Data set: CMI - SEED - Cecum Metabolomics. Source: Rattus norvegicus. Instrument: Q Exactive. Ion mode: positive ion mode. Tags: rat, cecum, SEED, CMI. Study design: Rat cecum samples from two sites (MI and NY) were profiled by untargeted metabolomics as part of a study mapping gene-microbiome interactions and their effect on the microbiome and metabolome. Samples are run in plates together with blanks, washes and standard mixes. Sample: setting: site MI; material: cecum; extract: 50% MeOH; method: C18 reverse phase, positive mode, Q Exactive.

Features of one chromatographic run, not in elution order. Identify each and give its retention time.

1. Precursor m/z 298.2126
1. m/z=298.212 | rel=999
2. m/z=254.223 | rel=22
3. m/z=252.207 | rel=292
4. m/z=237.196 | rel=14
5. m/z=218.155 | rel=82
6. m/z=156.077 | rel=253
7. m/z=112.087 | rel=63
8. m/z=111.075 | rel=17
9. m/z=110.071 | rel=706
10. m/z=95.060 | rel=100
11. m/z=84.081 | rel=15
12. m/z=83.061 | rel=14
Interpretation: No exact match. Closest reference: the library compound, CCCCCC(CC)NC(Cc1cnc[nH]1)C(=O)O ([M+H]+ 268.2020), shifted by +30.0106 (+CH2O). 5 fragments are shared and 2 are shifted. Ion C15H28N3O3+, neutral C15H27N3O3. Retention 2.5 min.
Peaks: 83.061 C4H7N2+; 95.060 C5H7N2+; 110.071 C5H8N3+; 112.087 C5H10N3+; 156.077 C6H10N3O2+; 252.207 C14H26N3O+ (loss of CH2O2); 254.223 C14H28N3O+ (loss of CO2); 298.212 C15H28N3O3+ precursor

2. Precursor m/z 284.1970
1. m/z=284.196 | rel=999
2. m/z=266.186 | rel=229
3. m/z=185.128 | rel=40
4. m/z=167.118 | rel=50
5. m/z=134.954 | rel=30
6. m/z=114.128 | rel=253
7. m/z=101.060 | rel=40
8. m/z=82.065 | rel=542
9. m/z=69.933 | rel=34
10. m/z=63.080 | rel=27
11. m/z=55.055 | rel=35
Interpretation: C14H26N3O3+ fits the precursor and fragments; [M+H]+ of C14H25N3O3. Structure not assigned. Retention 3.0 min.
Peaks: 55.055 C4H7+; 82.065 C5H8N+; 101.060 C5H9O2+; 114.128 C7H16N+; 167.118 C9H15N2O+; 185.128 C9H17N2O2+ (loss of C5H9NO); 266.186 C14H24N3O2+ (loss of H2O); 284.196 C14H26N3O3+ precursor

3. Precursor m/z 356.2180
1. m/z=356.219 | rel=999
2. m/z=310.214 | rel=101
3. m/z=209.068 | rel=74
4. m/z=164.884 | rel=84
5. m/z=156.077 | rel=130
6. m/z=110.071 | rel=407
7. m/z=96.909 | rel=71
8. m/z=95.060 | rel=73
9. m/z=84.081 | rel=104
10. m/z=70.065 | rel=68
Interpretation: Ion C17H30N3O5+, likely [M+H]+ of C17H29N3O5; structure open. Class: Carboxylic acids and derivatives. Retention 2.0 min.
Peaks: 70.065 C4H8N+; 84.081 C5H10N+; 95.060 C5H7N2+; 110.071 C5H8N3+; 156.077 C6H10N3O2+; 209.068 C10H11NO4+•; 310.214 C16H28N3O3+ (loss of CH2O2); 356.219 C17H30N3O5+ precursor

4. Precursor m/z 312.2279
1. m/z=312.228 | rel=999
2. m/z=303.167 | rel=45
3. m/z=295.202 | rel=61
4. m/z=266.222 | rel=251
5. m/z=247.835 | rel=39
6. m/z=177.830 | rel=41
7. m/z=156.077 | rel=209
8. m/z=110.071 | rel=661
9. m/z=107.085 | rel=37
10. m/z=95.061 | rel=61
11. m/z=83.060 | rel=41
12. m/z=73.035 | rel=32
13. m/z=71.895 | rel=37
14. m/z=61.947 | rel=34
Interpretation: Ion C16H30N3O3+, likely [M+H]+ of C16H29N3O3; structure open. Retention 3.1 min.
Peaks: 83.060 C4H7N2+; 95.061 C5H7N2+; 107.085 C8H11+; 110.071 C5H8N3+; 156.077 C6H10N3O2+; 266.222 C15H28N3O+ (loss of CH2O2); 295.202 C16H27N2O3+ (loss of NH3); 312.228 C16H30N3O3+ precursor
Chance of each structure for C16H29N3O3 [M+H]+: O=C(O)C(Cc1cnc[nH]1)NCCCCCCCCCCO (in silico): 0.05; CCCCCCCCCC(O)NC(Cc1cnc[nH]1)C(=O)O (in silico): 0.04; CC(CCCCCCCCO)NC(Cc1cnc[nH]1)C(=O)O (in silico): 0.03; something else: 0.88

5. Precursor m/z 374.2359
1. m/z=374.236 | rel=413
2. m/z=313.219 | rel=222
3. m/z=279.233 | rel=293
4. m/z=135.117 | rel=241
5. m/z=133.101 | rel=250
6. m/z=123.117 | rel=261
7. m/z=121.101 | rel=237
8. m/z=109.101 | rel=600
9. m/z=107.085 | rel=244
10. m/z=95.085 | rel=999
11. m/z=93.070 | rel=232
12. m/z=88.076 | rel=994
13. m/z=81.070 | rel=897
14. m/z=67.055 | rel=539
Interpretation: Formula only (level 4): C19H35NO4S, [M+H]+. Retention 4.0 min.
Peaks: 67.055 C5H7+; 81.070 C6H9+; 88.076 C4H10NO+; 93.070 C7H9+; 95.085 C7H11+; 107.085 C8H11+; 109.101 C8H13+; 121.101 C9H13+; 123.117 C9H15+; 133.101 C10H13+; 135.117 C10H15+; 279.233 C18H31O2+ (loss of CH5NO2S); 313.219 C18H33O2S+ (loss of CH3NO2); 374.236 C19H36NO4S+ precursor

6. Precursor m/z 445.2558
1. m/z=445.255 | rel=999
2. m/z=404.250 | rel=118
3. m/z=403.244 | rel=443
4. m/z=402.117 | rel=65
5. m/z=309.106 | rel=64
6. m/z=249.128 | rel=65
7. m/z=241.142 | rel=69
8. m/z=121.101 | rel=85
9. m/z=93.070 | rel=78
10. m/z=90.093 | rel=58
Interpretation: Ion formula C24H38NaO6+; adduct and structure open. Retention 4.1 min.
Peaks: 93.070 C7H9+; 121.101 C9H13+; 241.142 C11H22NaO4+; 403.244 C22H36NaO5+ (loss of C2H2O); 445.255 C24H38NaO6+ precursor

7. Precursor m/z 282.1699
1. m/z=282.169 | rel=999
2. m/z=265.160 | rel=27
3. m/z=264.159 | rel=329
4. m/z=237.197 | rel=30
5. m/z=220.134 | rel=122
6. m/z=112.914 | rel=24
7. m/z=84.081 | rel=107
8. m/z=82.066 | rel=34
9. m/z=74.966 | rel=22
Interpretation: Ion C15H24NO4+, likely [M+H]+ of C15H23NO4; structure open. Retention 2.6 min.
Peaks: 82.066 C5H8N+; 84.081 C5H10N+; 220.134 C13H18NO2+ (loss of C2H6O2); 264.159 C15H22NO3+ (loss of H2O); 282.169 C15H24NO4+ precursor
Chance of each structure for C15H23NO4 [M+H]+: ethyl 4-[bis(2-hydroxypropyl)amino]benzoate, CCOC(=O)c1ccc(N(CC(C)O)CC(C)O)cc1: 0.16; something else: 0.84

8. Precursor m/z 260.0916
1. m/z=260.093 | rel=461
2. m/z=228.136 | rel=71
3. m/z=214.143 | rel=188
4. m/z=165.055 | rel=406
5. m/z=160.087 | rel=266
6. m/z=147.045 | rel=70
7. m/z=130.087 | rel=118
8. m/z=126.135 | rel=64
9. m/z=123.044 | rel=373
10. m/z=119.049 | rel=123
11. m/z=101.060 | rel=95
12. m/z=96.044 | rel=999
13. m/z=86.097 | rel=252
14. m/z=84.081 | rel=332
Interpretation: Ion C14H14NO4+, likely [M]+ of C14H14NO4; structure open. Retention 0.5 min.
Peaks: 96.044 C5H6NO+; 101.060 C5H9O2+; 119.049 C8H7O+; 123.044 C7H7O2+; 147.045 C9H7O2+; 165.055 C9H9O3+ (loss of C5H5NO); 260.093 C14H14NO4+ precursor
Chance of each structure for C14H14NO4 [M]+: O=C(O)C(Cc1ccc(O)cc1)[n+]1cccc(O)c1 (in silico): 0.18; something else: 0.82

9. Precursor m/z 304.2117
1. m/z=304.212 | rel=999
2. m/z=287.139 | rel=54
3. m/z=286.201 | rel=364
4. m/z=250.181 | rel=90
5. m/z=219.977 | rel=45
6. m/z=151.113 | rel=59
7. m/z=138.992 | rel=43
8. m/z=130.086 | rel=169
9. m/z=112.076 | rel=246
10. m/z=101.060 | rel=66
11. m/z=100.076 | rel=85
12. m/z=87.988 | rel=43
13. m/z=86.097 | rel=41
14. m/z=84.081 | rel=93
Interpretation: Ion C15H30NO5+, likely [M+H]+ of C15H29NO5; structure open. Retention 2.7 min.
Peaks: 84.081 C5H10N+; 86.097 C5H12N+; 100.076 C5H10NO+; 101.060 C5H9O2+; 112.076 C6H10NO+; 130.086 C6H12NO2+; 250.181 C15H24NO2+ (loss of 3 H2O); 286.201 C15H28NO4+ (loss of H2O); 304.212 C15H30NO5+ precursor

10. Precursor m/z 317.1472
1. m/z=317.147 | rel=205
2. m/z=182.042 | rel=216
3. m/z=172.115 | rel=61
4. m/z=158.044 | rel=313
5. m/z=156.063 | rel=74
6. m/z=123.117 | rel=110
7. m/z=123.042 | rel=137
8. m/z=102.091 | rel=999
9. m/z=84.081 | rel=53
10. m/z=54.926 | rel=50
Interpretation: Ion formula C15H22N2NaO4+; adduct and structure open. Another ion of the same compound would help confirm this. Retention 2.1 min.
Peaks: 84.081 C5H10N+; 102.091 C5H12NO+; 123.042 C5H8NaO2+; 123.117 C9H15+; 156.063 C5H11NNaO3+; 182.042 C6H9NNaO4+; 317.147 C15H22N2NaO4+ precursor

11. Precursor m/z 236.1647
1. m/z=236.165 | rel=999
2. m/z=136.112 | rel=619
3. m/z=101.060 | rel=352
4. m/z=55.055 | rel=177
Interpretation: Ion formula C14H22NO2+; adduct and structure open. Retention 2.0 min.
Peaks: 55.055 C4H7+; 101.060 C5H9O2+; 136.112 C9H14N+; 236.165 C14H22NO2+ precursor

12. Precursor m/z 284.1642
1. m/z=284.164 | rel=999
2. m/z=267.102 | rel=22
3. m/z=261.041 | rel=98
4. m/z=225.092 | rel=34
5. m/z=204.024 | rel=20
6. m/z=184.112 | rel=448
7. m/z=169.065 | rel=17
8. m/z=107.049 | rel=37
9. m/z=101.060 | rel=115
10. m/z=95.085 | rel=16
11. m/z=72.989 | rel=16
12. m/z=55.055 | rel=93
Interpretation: Ion C18H22NO2+, likely [M]+ of C18H22NO2; structure open. Retention 3.2 min.
Peaks: 55.055 C4H7+; 101.060 C5H9O2+; 107.049 C7H7O+; 184.112 C13H14N+; 284.164 C18H22NO2+ precursor
Chance of each structure for C18H22NO2 [M]+: Cc1cc(-c2ccccc2)cc(C)[n+]1CCCCC(=O)O (in silico): 0.15; something else: 0.85

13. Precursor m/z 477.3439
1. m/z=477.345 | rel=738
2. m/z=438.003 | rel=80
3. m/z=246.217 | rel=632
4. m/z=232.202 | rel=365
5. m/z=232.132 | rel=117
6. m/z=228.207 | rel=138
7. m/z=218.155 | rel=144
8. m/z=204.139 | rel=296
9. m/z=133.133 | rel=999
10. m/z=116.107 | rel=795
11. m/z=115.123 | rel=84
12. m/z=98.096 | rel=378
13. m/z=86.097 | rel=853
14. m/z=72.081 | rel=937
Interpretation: Ion C26H45N4O4+, likely [M+H]+ of C26H44N4O4; structure open. Retention 3.7 min.
Peaks: 72.081 C4H10N+; 86.097 C5H12N+; 98.096 C6H12N+; 115.123 C6H15N2+; 116.107 C6H14NO+; 133.133 C6H17N2O+; 204.139 C13H18NO+; 218.155 C14H20NO+; 228.207 C12H26N3O+; 232.132 C14H18NO2+; 232.202 C11H26N3O2+; 246.217 C12H28N3O2+; 477.345 C26H45N4O4+ precursor

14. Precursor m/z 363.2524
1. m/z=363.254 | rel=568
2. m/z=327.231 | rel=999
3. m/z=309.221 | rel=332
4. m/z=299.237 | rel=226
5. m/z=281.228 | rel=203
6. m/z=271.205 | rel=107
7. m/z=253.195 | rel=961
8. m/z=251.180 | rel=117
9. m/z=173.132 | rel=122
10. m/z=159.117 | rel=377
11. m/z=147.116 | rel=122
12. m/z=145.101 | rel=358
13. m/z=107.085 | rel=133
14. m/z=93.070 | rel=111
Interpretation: Ion formula C22H35O4+; adduct and structure open. Retention 4.1 min.
Peaks: 93.070 C7H9+; 107.085 C8H11+; 145.101 C11H13+; 147.116 C11H15+; 159.117 C12H15+; 173.132 C13H17+; 251.180 C19H23+; 253.195 C19H25+; 271.205 C19H27O+ (loss of C3H8O3); 281.228 C21H29+ (loss of CH6O4); 299.237 C21H31O+ (loss of CH2O2 + H2O); 309.221 C22H29O+ (loss of 3 H2O); 327.231 C22H31O2+ (loss of 2 H2O); 363.254 C22H35O4+ precursor

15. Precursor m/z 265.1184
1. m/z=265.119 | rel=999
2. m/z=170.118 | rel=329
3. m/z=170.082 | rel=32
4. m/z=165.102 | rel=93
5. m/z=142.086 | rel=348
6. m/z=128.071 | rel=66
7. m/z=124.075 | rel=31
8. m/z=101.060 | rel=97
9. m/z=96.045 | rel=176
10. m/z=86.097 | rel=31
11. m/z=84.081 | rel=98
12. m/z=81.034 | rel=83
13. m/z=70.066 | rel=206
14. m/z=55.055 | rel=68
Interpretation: Ion formula C13H17N2O4+; adduct and structure open. Retention 0.4 min.
Peaks: 55.055 C4H7+; 70.066 C4H8N+; 81.034 C5H5O+; 84.081 C5H10N+; 86.097 C5H12N+; 96.045 C5H6NO+; 101.060 C5H9O2+; 124.075 C7H10NO+; 128.071 C6H10NO2+; 142.086 C7H12NO2+; 165.102 C9H13N2O+; 170.082 C8H12NO3+ (loss of C5H5NO); 265.119 C13H17N2O4+ precursor

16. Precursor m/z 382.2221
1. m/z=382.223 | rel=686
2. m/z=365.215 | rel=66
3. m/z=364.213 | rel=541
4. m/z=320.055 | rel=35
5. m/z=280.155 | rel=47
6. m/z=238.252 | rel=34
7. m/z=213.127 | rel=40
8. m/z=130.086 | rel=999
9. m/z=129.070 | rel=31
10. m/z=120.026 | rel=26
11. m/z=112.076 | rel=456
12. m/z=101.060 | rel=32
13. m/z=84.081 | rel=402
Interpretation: Ion C20H32NO6+, likely [M+H]+ of C20H31NO6; structure open. Retention 2.9 min.
Peaks: 84.081 C5H10N+; 112.076 C6H10NO+; 130.086 C6H12NO2+; 280.155 C15H22NO4+; 364.213 C20H30NO5+ (loss of H2O); 382.223 C20H32NO6+ precursor

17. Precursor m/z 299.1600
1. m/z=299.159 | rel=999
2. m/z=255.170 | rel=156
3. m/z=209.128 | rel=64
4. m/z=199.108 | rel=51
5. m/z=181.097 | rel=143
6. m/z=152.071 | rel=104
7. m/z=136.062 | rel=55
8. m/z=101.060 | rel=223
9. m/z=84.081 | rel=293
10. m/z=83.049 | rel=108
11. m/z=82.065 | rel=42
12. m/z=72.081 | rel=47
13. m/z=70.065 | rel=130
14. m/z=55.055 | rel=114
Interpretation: Ion formula probably C14H23N2O5+. Retention 0.5 min.
Peaks: 55.055 C4H7+; 70.065 C4H8N+; 72.081 C4H10N+; 82.065 C5H8N+; 83.049 C5H7O+; 84.081 C5H10N+; 101.060 C5H9O2+; 152.071 C8H10NO2+; 181.097 C9H13N2O2+; 199.108 C9H15N2O3+; 209.128 C11H17N2O2+ (loss of C3H6O3); 255.170 C13H23N2O3+ (loss of CO2); 299.159 C14H23N2O5+ precursor

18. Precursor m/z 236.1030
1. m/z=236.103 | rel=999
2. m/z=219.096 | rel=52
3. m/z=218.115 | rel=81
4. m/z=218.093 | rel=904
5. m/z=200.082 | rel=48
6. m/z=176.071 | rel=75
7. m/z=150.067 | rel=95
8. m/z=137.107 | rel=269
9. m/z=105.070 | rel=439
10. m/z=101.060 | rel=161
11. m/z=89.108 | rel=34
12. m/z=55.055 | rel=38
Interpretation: Ion C11H14N3O3+, likely [M+H]+ of C11H13N3O3; structure open. Retention 0.9 min.
Peaks: 55.055 C4H7+; 101.060 C5H9O2+; 105.070 C8H9+; 137.107 C8H13N2+ (loss of C3HNO3); 150.067 C7H8N3O+ (loss of C4H6O2); 176.071 C10H10NO2+ (loss of CH4N2O); 200.082 C11H10N3O+ (loss of 2 H2O); 218.093 C11H12N3O2+ (loss of H2O); 236.103 C11H14N3O3+ precursor

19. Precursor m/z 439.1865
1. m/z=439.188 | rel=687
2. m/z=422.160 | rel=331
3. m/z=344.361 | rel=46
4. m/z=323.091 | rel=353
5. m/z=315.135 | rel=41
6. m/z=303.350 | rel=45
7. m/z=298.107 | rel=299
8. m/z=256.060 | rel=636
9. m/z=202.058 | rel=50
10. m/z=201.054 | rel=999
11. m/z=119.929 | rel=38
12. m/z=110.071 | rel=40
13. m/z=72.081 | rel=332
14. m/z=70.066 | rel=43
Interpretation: Ion formula probably C24H27N2O6+. Retention 3.0 min.
Peaks: 70.066 C4H8N+; 72.081 C4H10N+; 201.054 C12H9O3+; 256.060 C14H10NO4+; 298.107 C17H16NO4+; 315.135 C17H19N2O4+; 323.091 C19H15O5+; 422.160 C24H24NO6+ (loss of NH3); 439.188 C24H27N2O6+ precursor

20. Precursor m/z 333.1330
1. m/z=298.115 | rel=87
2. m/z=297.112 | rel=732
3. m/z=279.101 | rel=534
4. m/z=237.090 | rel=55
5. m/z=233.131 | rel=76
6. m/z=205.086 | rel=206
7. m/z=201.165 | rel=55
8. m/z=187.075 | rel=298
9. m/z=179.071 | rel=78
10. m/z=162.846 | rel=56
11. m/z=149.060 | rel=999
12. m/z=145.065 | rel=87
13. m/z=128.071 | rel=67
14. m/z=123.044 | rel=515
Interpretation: Ion formula C18H21O6+; adduct and structure open. Retention 2.7 min.
Peaks: 123.044 C7H7O2+; 145.065 C10H9O+; 149.060 C9H9O2+; 179.071 C10H11O3+; 187.075 C12H11O2+; 205.086 C12H13O3+; 279.101 C18H15O3+ (loss of 3 H2O); 297.112 C18H17O4+ (loss of 2 H2O)

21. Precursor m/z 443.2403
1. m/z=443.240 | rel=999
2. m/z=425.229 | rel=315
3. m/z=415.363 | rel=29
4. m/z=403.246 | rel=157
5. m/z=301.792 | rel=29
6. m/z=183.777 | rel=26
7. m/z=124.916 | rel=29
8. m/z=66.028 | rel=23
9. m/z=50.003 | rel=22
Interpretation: Ion formula C24H36NaO6+; adduct and structure open. Retention 4.0 min.
Peaks: 425.229 C24H34NaO5+ (loss of H2O); 443.240 C24H36NaO6+ precursor

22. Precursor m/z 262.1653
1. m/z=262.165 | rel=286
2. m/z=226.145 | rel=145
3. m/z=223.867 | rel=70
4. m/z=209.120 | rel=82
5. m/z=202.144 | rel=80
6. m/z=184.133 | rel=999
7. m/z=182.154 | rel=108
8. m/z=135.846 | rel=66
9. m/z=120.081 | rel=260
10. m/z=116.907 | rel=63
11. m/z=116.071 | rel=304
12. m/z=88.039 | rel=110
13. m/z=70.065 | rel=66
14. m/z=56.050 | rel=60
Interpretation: Ion C12H24NO5+, likely [M+H]+ of C12H23NO5; structure open. Retention 2.2 min.
Peaks: 56.050 C3H6N+; 70.065 C4H8N+; 88.039 C3H6NO2+; 116.071 C5H10NO2+; 120.081 C8H10N+; 182.154 C11H20NO+ (loss of CH4O4); 184.133 C10H18NO2+ (loss of C2H6O3); 202.144 C10H20NO3+ (loss of C2H4O2); 226.145 C12H20NO3+ (loss of 2 H2O); 262.165 C12H24NO5+ precursor

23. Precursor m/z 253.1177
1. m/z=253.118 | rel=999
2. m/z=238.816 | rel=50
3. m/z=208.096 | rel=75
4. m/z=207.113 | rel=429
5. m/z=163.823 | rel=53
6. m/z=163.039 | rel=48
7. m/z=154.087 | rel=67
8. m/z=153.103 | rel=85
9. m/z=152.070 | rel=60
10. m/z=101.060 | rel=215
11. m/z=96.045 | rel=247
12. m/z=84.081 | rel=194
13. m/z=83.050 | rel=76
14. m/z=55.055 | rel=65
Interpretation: Ion formula probably C12H17N2O4+. Retention 0.6 min.
Peaks: 55.055 C4H7+; 83.050 C5H7O+; 84.081 C5H10N+; 96.045 C5H6NO+; 101.060 C5H9O2+; 152.070 C8H10NO2+; 153.103 C8H13N2O+; 154.087 C8H12NO2+ (loss of C4H5NO2); 163.039 C9H7O3+ (loss of C3H10N2O); 207.113 C11H15N2O2+ (loss of CH2O2); 208.096 C11H14NO3+ (loss of CH3NO); 253.118 C12H17N2O4+ precursor

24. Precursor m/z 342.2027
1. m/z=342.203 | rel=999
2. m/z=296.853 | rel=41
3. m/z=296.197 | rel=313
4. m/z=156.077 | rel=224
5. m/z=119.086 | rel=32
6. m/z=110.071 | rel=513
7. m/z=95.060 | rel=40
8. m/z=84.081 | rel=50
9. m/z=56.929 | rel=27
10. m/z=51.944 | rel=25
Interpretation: Ion C16H28N3O5+, likely [M+H]+ of C16H27N3O5; structure open. Class: Carboxylic acids and derivatives. Retention 0.7 min.
Peaks: 84.081 C5H10N+; 95.060 C5H7N2+; 110.071 C5H8N3+; 119.086 C9H11+; 156.077 C6H10N3O2+; 296.197 C15H26N3O3+ (loss of CH2O2); 342.203 C16H28N3O5+ precursor
Chance of each structure for C16H27N3O5 [M+H]+: O=C(CC(O)CCCCCCCO)NC(Cc1cnc[nH]1)C(=O)O (in silico): 0.16; something else: 0.84

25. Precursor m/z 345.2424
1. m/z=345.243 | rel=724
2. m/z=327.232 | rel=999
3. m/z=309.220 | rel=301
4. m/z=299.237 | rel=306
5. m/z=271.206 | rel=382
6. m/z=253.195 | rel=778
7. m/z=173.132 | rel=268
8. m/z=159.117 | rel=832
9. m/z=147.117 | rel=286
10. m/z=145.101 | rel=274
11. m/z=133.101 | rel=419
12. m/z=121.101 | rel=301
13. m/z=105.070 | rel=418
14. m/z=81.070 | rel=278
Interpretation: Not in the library, but it fragments like pregnenolone (CC(=O)C1CCC2C3CC=C4CC(O)CCC4(C)C3CCC12C) offset by +27.9949 = +CO. 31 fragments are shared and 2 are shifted. So [M+H]+ of C22H32O3. The scaffold is a hypothesis. Retention 4.1 min.
Peaks: 81.070 C6H9+; 105.070 C8H9+; 121.101 C9H13+; 133.101 C10H13+; 145.101 C11H13+; 147.117 C11H15+; 159.117 C12H15+; 173.132 C13H17+; 299.237 C21H31O+ (loss of CH2O2); 327.232 C22H31O2+ (loss of H2O); 345.243 C22H33O3+ precursor

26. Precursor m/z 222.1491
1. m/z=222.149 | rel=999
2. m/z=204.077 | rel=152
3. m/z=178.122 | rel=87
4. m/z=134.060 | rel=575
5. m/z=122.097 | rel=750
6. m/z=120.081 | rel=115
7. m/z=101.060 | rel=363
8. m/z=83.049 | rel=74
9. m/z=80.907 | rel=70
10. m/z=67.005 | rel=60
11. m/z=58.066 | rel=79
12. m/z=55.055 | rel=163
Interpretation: Ion formula C13H20NO2+; adduct and structure open. Retention 0.9 min.
Peaks: 55.055 C4H7+; 58.066 C3H8N+; 83.049 C5H7O+; 101.060 C5H9O2+; 120.081 C8H10N+; 122.097 C8H12N+; 134.060 C8H8NO+ (loss of C5H12O); 222.149 C13H20NO2+ precursor

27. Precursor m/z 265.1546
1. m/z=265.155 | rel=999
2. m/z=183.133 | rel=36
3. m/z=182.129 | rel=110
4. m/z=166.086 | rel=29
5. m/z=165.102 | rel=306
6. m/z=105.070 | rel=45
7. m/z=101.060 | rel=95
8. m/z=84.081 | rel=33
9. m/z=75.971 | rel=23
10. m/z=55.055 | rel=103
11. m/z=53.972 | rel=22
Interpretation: Ion formula C14H21N2O3+; adduct and structure open. Retention 0.7 min.
Peaks: 55.055 C4H7+; 84.081 C5H10N+; 101.060 C5H9O2+; 105.070 C8H9+; 165.102 C9H13N2O+; 166.086 C9H12NO2+ (loss of C5H9NO); 265.155 C14H21N2O3+ precursor
